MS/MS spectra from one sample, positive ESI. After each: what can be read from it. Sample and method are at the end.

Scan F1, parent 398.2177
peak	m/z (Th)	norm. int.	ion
1	79.055	8	C6H7+
2	81.070	37	C6H9+
3	83.086	15	C6H11+
4	85.065	25	C5H9O+
5	99.081	100	C6H11O+
6	109.065	11	C7H9O+
7	117.091	29	C6H13O2+
8	135.102	9	C6H15O3+
9	137.060	13	C8H9O2+
10	149.023	29	C8H5O3+
11	233.175	27	C12H25O4+ loss of C8H7NO3
12	249.113	9	C14H17O4+ loss of C6H15NO3
13	303.159	12	C18H23O4+ loss of C2H9NO3
14	331.154	9	C19H23O5+ loss of CH9NO2
15	335.186	12	C19H27O5+ loss of CH5NO2
16	349.165	10	C19H25O6+ loss of CH7NO
17	363.180	19	C20H27O6+ loss of H2O + NH3
18	381.192	65	C20H29O7+ loss of NH3
Result: Likely formula C20H28O7 ([M+NH4]+, ion C20H32NO7+). Confidence 0.97. Retention 7.9 min.

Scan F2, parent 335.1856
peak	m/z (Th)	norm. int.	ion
1	95.049	12	C6H7O+
2	97.029	39	C5H5O2+
3	105.070	12	C8H9+
4	119.086	13	C9H11+
5	149.060	12	C9H9O2+ loss of C10H18O3
6	157.102	21	C12H13+ loss of C7H14O5
7	171.117	16	C13H15+ loss of C6H12O5
8	179.002	22
9	195.075	15
10	197.133	38	C15H17+ loss of C4H10O5
11	205.123	17	C13H17O2+ loss of C6H10O3
12	219.102	16	C13H15O3+ loss of C6H12O2
13	233.118	65	C14H17O3+ loss of C5H10O2
14	235.107	27
15	273.080	30
16	303.159	80	C18H23O4+ loss of CH4O
17	317.174	16
18	335.185	100	C19H27O5+ (precursor)
Result: The ion is C19H27O5+. Confidence 0.94. Retention 7.9 min.

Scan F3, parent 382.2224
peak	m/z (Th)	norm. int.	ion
1	107.086	8	C8H11+
2	109.065	7	C7H9O+
3	125.060	8	C7H9O2+
4	139.076	8	C8H11O2+
5	147.117	11	C11H15+
6	179.107	17	C11H15O2+
7	195.138	8	C12H19O2+ loss of C8H13NO4
8	217.123	13	C14H17O2+ loss of C6H15NO4
9	245.118	7
10	273.185	19	C18H25O2+ loss of C2H7NO4
11	283.170	10	C19H23O2+ loss of CH9NO4
12	291.195	19	C18H27O3+ loss of C2H5NO3
13	301.180	27	C19H25O3+ loss of CH7NO3
14	319.191	23	C19H27O4+ loss of CH5NO2
15	329.175	15	C20H25O4+ loss of 2 H2O + NH3
16	347.186	100	C20H27O5+ loss of H2O + NH3
17	365.158	8
18	365.197	60	C20H29O6+ loss of NH3
Result: Likely formula C20H28O6 ([M+NH4]+, ion C20H32NO6+). Confidence 0.97. Retention 7.9 min.

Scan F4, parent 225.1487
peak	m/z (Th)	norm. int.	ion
1	81.070	17	C6H9+ loss of C7H12O3
2	85.029	66	C4H5O2+ loss of C9H16O
3	95.086	23	C7H11+ loss of C6H10O3
4	99.044	16	C5H7O2+ loss of C8H14O
5	105.070	16	C8H9+ loss of C5H12O3
6	107.086	71	C8H11+ loss of C5H10O3
7	121.101	100	C9H13+ loss of C4H8O3
8	123.081	16	C8H11O+ loss of C5H10O2
9	123.117	57	C9H15+ loss of C4H6O3
10	125.096	50	C8H13O+ loss of C5H8O2
11	139.112	47	C9H15O+ loss of C4H6O2
12	147.117	17	C11H15+ loss of C2H6O3
13	149.096	47	C10H13O+ loss of C3H8O2
14	165.091	21	C10H13O2+ loss of C3H8O
15	165.128	15	C11H17O+ loss of C2H4O2
16	167.107	58	C10H15O2+ loss of C3H6O
17	207.138	15	C13H19O2+ loss of H2O
18	225.149	48	C13H21O3+ (precursor)
Result: The ion is C13H21O3+. Confidence 1.00. Retention 7.9 min.

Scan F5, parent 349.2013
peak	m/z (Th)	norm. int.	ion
1	81.070	18	C6H9+
2	93.070	15	C7H9+
3	95.086	15	C7H11+
4	107.086	21	C8H11+
5	109.065	18	C7H9O+
6	119.086	16	C9H11+
7	121.101	16	C9H13+
8	131.085	15	C10H11+
9	133.101	18	C10H13+
10	149.097	15	C10H13O+
11	151.076	34	C9H11O2+ loss of C11H18O3
12	161.096	14	C11H13O+ loss of C9H16O4
13	171.117	15	C13H15+ loss of C7H14O5
14	215.107	14	C14H15O2+ loss of C6H14O3
15	296.230	18
16	313.180	17	C20H25O3+ loss of 2 H2O
17	331.191	35	C20H27O4+ loss of H2O
18	349.201	100	C20H29O5+ (precursor)
Result: The ion is C20H29O5+. Confidence 1.00. Retention 7.9 min.

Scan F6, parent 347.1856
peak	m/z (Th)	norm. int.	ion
1	81.070	21	C6H9+
2	93.070	17	C7H9+
3	95.086	21	C7H11+
4	105.070	16	C8H9+
5	107.086	17	C8H11+
6	111.044	20	C6H7O2+
7	119.086	17	C9H11+
8	121.065	16	C8H9O+
9	131.086	15	C10H11+
10	133.102	18	C10H13+
11	135.081	41	C9H11O+
12	136.084	27
13	149.096	18	C10H13O+ loss of C10H14O4
14	151.076	18	C9H11O2+ loss of C11H16O3
15	193.086	68	C11H13O3+ loss of C9H14O2
16	291.124	19
17	329.175	43	C20H25O4+ loss of H2O
18	347.185	100	C20H27O5+ (precursor)
Result: The ion is C20H27O5+. Confidence 1.00. Retention 8.0 min.

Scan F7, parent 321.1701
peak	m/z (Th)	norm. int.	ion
1	93.070	26	C7H9+
2	95.086	27	C7H11+
3	107.086	25	C8H11+
4	109.065	23	C7H9O+
5	109.101	22	C8H13+
6	119.086	24	C9H11+
7	123.081	23	C8H11O+ loss of C10H14O4
8	131.085	25	C10H11+ loss of C8H14O5
9	145.101	22	C11H13+ loss of C7H12O5
10	151.076	35	C9H11O2+ loss of C9H14O3
11	155.106	41	C9H15O2+ loss of C9H10O3
12	173.096	22	C12H13O+ loss of C6H12O4
13	243.139	23	C16H19O2+ loss of C2H6O3
14	257.154	25	C17H21O2+ loss of CH2O2 + H2O
15	261.149	31	C16H21O3+ loss of C2H4O2
16	275.164	21	C17H23O3+ loss of CH2O2
17	303.159	53	C18H23O4+ loss of H2O
18	321.169	100	C18H25O5+ (precursor)
Result: The ion is C18H25O5+. Confidence 1.00. Retention 8.0 min.

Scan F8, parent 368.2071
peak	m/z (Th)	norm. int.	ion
1	81.070	29	C6H9+
2	107.085	35	C8H11+
3	109.101	28	C8H13+
4	119.086	32	C9H11+
5	155.107	28	C9H15O2+
6	157.101	31	C12H13+
7	171.117	29	C13H15+ loss of C6H15NO6
8	245.154	38	C16H21O2+ loss of C3H9NO4
9	273.149	40	C17H21O3+ loss of C2H9NO3
10	287.164	53	C18H23O3+ loss of CH7NO3
11	291.160	34	C17H23O4+ loss of C2H7NO2
12	301.143	32	C18H21O4+ loss of CH9NO2
13	305.175	67	C18H25O4+ loss of CH5NO2
14	315.159	41	C19H23O4+ loss of 2 H2O + NH3
15	319.154	67	C18H23O5+ loss of CH7NO
16	333.169	81	C19H25O5+ loss of H2O + NH3
17	333.207	42
18	351.180	100	C19H27O6+ loss of NH3
Result: Likely formula C19H26O6 ([M+NH4]+, ion C19H30NO6+). Confidence 0.97. Retention 8.0 min.

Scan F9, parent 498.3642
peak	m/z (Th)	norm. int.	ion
1	97.065	22	C6H9O+
2	115.076	100	C6H11O2+
3	117.091	15	C6H13O2+
4	173.118	3
5	175.133	7	C9H19O3+
6	233.175	3
Result: Likely formula C24H48O9 ([M+NH4]+, ion C24H52NO9+). Confidence 0.92. Retention 8.0 min.

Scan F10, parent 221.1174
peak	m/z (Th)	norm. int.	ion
1	83.049	4
2	85.029	7	C4H5O2+ loss of C9H12O
3	97.065	16	C6H9O+ loss of C7H8O2
4	121.065	4
5	133.101	5	C10H13+ loss of C3H4O3
6	135.044	4
7	151.112	8	C10H15O+ loss of C3H2O2
8	161.096	18	C11H13O+ loss of C2H4O2
9	179.107	100	C11H15O2+ loss of C2H2O
10	203.143	4
11	221.118	51	C13H17O3+ (precursor)
Result: The ion is C13H17O3+. Confidence 1.00. Retention 8.1 min.

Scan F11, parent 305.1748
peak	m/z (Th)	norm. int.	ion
1	83.086	10	C6H11+
2	109.065	12	C7H9O+ loss of C11H16O3
3	109.101	15	C8H13+ loss of C10H12O4
4	133.101	10	C10H13+ loss of C8H12O4
5	151.076	16	C9H11O2+ loss of C9H14O2
6	157.101	9	C12H13+ loss of C6H12O4
7	161.096	12	C11H13O+ loss of C7H12O3
8	163.076	10	C10H11O2+ loss of C8H14O2
9	201.091	10	C13H13O2+ loss of C5H12O2
10	203.107	44	C13H15O2+ loss of C5H10O2
11	227.107	12	C15H15O2+ loss of C3H10O2
12	227.143	13	C16H19O+ loss of C2H6O3
13	231.102	12	C14H15O3+ loss of C4H10O
14	245.116	9
15	245.154	14	C16H21O2+ loss of C2H4O2
16	269.154	10	C18H21O2+ loss of 2 H2O
17	287.164	36	C18H23O3+ loss of H2O
18	305.175	100	C18H25O4+ (precursor)
Result: The ion is C18H25O4+. Confidence 1.00. Retention 8.2 min.

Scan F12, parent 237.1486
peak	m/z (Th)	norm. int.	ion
1	83.049	28	C5H7O+ loss of C9H14O2
2	83.086	25	C6H11+ loss of C8H10O3
3	95.086	14	C7H11+ loss of C7H10O3
4	107.086	27	C8H11+ loss of C6H10O3
5	109.101	22	C8H13+ loss of C6H8O3
6	111.044	27	C6H7O2+ loss of C8H14O
7	121.101	20	C9H13+ loss of C5H8O3
8	133.101	15	C10H13+ loss of C4H8O3
9	137.096	25	C9H13O+ loss of C5H8O2
10	149.133	37	C11H17+ loss of C3H4O3
11	153.091	15	C9H13O2+ loss of C5H8O
12	159.117	23	C12H15+ loss of C2H6O3
13	161.096	26	C11H13O+ loss of C3H8O2
14	177.128	47	C12H17O+ loss of C2H4O2
15	179.107	66	C11H15O2+ loss of C3H6O
16	195.138	75	C12H19O2+ loss of C2H2O
17	219.138	19	C14H19O2+ loss of H2O
18	237.149	100	C14H21O3+ (precursor)
Result: The ion is C14H21O3+. Confidence 1.00. Retention 8.2 min.

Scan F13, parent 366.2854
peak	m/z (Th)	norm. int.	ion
1	81.070	18	C6H9+
2	97.065	12	C6H9O+
3	99.081	34	C6H11O+
4	101.096	11	C6H13O+
5	115.039	9	C5H7O3+
6	115.075	46	C6H11O2+
7	117.091	17	C6H13O2+
8	157.123	100	C9H17O2+
9	175.133	8	C9H19O3+ loss of C9H21NO3
10	193.086	8
11	231.138	8
12	289.180	10
13	331.154	10
14	331.191	11
15	349.164	11
16	349.202	8
17	349.259	25	C18H37O6+ loss of NH3
18	366.281	26	C18H40NO6+ (precursor)
Result: The ion is C18H40NO6+. Confidence 0.98. Retention 8.2 min.

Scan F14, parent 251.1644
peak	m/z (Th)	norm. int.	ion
1	105.070	3	C8H9+ loss of C7H14O3
2	119.086	2	C9H11+ loss of C6H12O3
3	145.101	6	C11H13+ loss of C4H10O3
4	147.117	17	C11H15+ loss of C4H8O3
5	149.096	2	C10H13O+ loss of C5H10O2
6	157.101	10	C12H13+ loss of C3H10O3
7	163.112	4	C11H15O+ loss of C4H8O2
8	173.097	2	C12H13O+ loss of C3H10O2
9	173.133	2	C13H17+ loss of C2H6O3
10	175.112	22	C12H15O+ loss of C3H8O2
11	187.148	6	C14H19+ loss of CH2O2 + H2O
12	191.107	4	C12H15O2+ loss of C3H8O
13	191.143	3	C13H19O+ loss of C2H4O2
14	197.133	8	C15H17+ loss of 3 H2O
15	205.159	18	C14H21O+ loss of CH2O2
16	215.143	12	C15H19O+ loss of 2 H2O
17	233.154	11	C15H21O2+ loss of H2O
18	251.164	100	C15H23O3+ (precursor)
Result: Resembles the [M+H]+ spectrum of parthenolide (C=C1C(=O)OC2C1CCC(C)=CCCC1(C)OC21, m/z 249.1485); the precursor differs by +H2. Formula C15H22O3, [M+H]+. Probably two more hydrogens (a reduced form); the site is not known. The link is tentative. Retention 8.3 min.

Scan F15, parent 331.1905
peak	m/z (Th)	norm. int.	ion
1	79.055	17	C6H7+
2	81.070	18	C6H9+
3	91.054	15	C7H7+
4	93.070	17	C7H9+
5	99.044	22	C5H7O2+
6	105.070	16	C8H9+
7	107.086	18	C8H11+
8	119.086	14	C9H11+
9	121.065	15
10	129.070	15	C10H9+
11	131.086	16	C10H11+
12	133.101	16	C10H13+ loss of C10H14O4
13	143.086	15	C11H11+ loss of C9H16O4
14	145.101	17	C11H13+ loss of C9H14O4
15	147.117	16
16	175.112	22	C12H15O+ loss of C8H12O3
17	313.180	30	C20H25O3+ loss of H2O
18	331.189	100	C20H27O4+ (precursor)
Result: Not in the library, but it fragments like norethindrone (C#CC1(O)CCC2C3CC=C4CC(=O)CCC4C3CCC21C) offset by +31.9898 = +O2. That gives C20H26O4 ([M+H]+). The link is tentative. Retention 8.3 min.

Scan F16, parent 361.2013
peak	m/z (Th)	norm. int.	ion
1	99.044	8	C5H7O2+
2	127.039	100	C6H7O3+
3	149.060	5	C9H9O2+
4	159.117	7	C12H15+
5	177.055	3
6	203.107	4
7	213.091	3
8	227.107	4
9	255.102	5
10	269.154	16	C18H21O2+ loss of C3H8O3
11	273.112	12	C16H17O4+ loss of C5H12O
12	311.165	6	C20H23O3+ loss of CH6O2
13	329.175	21	C20H25O4+ loss of CH4O
14	343.190	3
15	361.201	69	C21H29O5+ (precursor)
Result: The ion is C21H29O5+. Confidence 0.98. Retention 8.4 min.

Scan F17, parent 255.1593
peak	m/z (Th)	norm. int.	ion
1	95.086	6	C7H11+ loss of C7H12O4
2	107.086	3
3	109.101	16	C8H13+ loss of C6H10O4
4	111.080	4
5	125.096	5	C8H13O+ loss of C6H10O3
6	135.081	3
7	137.096	6	C9H13O+ loss of C5H10O3
8	139.076	12	C8H11O2+ loss of C6H12O2
9	149.133	13	C11H17+ loss of C3H6O4
10	151.148	11	C11H19+ loss of C3H4O4
11	167.143	8	C11H19O+ loss of C3H4O3
12	191.143	4	C13H19O+ loss of CH2O2 + H2O
13	193.159	4
14	195.138	100	C12H19O2+ loss of C2H4O2
15	255.160	9	C14H23O4+ (precursor)
Result: The ion is C14H23O4+. Confidence 0.99. Retention 8.4 min.

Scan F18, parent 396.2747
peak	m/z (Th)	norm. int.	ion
1	79.055	39	C6H7+
2	81.070	45	C6H9+
3	91.054	76	C7H7+
4	93.070	55	C7H9+
5	95.086	37	C7H11+
6	105.070	49	C8H9+
7	107.086	34	C8H11+
8	117.070	63	C9H9+
9	119.086	100	C9H11+
10	129.070	41	C10H9+
11	131.086	52	C10H11+
12	141.070	36	C11H9+
13	143.086	50	C11H11+
14	145.101	59	C11H13+
15	147.081	65	C10H11O+
16	155.107	40	C9H15O2+
17	169.101	74	C13H13+
18	187.112	40	C13H15O+
Result: The ion is C22H38NO5+. Confidence 1.00. Retention 8.4 min.

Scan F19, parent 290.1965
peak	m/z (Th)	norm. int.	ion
1	79.054	5	C6H7+
2	81.070	5	C6H9+
3	85.065	12	C5H9O+
4	111.044	28	C6H7O2+ loss of C8H21NO3
5	119.086	3
6	121.101	13	C9H13+ loss of C5H15NO5
7	125.060	35	C7H9O2+ loss of C7H19NO3
8	135.117	18	C10H15+ loss of C4H13NO5
9	143.070	5	C7H11O3+ loss of C7H17NO2
10	145.101	15	C11H13+ loss of C3H15NO5
11	163.112	100	C11H15O+ loss of C3H13NO4
12	165.128	4	C11H17O+ loss of C3H11NO4
13	191.107	23	C12H15O2+ loss of C2H13NO3
14	195.138	52	C12H19O2+ loss of C2H9NO3
15	209.117	53	C12H17O3+ loss of C2H11NO2
16	223.133	7	C13H19O3+ loss of CH9NO2
17	241.144	67	C13H21O4+ loss of CH7NO
18	273.170	7	C14H25O5+ loss of NH3
Result: The ion is C14H28NO5+. Confidence 1.00. Retention 8.4 min.

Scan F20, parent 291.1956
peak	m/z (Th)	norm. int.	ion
1	79.055	22	C6H7+
2	81.070	29	C6H9+
3	91.054	25	C7H7+
4	93.070	18	C7H9+ loss of C11H18O3
5	97.101	25
6	105.070	17	C8H9+ loss of C10H18O3
7	107.086	25	C8H11+ loss of C10H16O3
8	117.070	18	C9H9+ loss of C9H18O3
9	119.086	52	C9H11+ loss of C9H16O3
10	125.096	28
11	131.086	36	C10H11+ loss of C8H16O3
12	143.086	20	C11H11+ loss of C7H16O3
13	145.101	38	C11H13+ loss of C7H14O3
14	147.081	50	C10H11O+ loss of C8H16O2
15	157.102	17	C12H13+ loss of C6H14O3
16	231.138	16	C15H19O2+ loss of C3H8O
17	273.185	100	C18H25O2+ loss of H2O
18	291.195	67	C18H27O3+ (precursor)
Result: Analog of parthenolide (C=C1C(=O)OC2C1CCC(C)=CCCC1(C)OC21); mass difference +42.0470, +C3H6. Likely C18H26O3, observed as [M+H]+. The scaffold is a hypothesis. Retention 8.6 min.

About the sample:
Source given for the study: Ocean Environmental Samples
Acquired on: Q Exactive
Sample metadata: method: Q Exactive LC-MS
Title: 220420 PlumesBlooms EnvMetabOrbi
